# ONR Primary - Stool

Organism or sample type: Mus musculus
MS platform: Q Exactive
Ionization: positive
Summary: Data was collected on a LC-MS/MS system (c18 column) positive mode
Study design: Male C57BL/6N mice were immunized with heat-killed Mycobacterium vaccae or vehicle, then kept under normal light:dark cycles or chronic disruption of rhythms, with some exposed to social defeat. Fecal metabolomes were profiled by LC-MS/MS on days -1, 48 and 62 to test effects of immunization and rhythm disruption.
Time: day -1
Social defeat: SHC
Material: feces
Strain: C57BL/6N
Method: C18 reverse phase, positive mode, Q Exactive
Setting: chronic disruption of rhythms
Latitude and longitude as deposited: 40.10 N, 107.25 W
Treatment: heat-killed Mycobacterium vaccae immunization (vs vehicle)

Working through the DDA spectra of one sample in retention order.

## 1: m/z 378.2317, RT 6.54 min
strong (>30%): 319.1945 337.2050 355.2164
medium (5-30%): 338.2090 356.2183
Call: No confident match or formula.

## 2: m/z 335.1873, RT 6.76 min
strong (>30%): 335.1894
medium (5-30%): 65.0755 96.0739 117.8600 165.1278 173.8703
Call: Unassigned.

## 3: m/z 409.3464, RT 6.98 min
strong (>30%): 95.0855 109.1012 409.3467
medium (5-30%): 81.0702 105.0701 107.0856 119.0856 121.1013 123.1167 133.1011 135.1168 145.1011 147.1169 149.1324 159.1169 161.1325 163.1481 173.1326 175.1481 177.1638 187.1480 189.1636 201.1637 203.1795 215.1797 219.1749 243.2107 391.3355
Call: Ion formula C29H45O+; adduct and structure open. Estimated probability 1.00.
Assigned peaks: 81.0702 C6H9+; 95.0855 C7H11+; 105.0701 C8H9+; 107.0856 C8H11+; 109.1012 C8H13+; 119.0856 C9H11+; 121.1013 C9H13+; 123.1167 C9H15+; 133.1011 C10H13+; 135.1168 C10H15+; 145.1011 C11H13+; 147.1169 C11H15+; 149.1324 C11H17+; 159.1169 C12H15+; 161.1325 C12H17+; 163.1481 C12H19+; 173.1326 C13H17+; 175.1481 C13H19+; 177.1638 C13H21+; 187.1480 C14H19+; 189.1636 C14H21+; 201.1637 C15H21+; 203.1795 C15H23+; 215.1797 C16H23+; 219.1749 C15H23O+; 243.2107 C18H27+; 391.3355 C29H43+ (loss of H2O); 409.3467 precursor
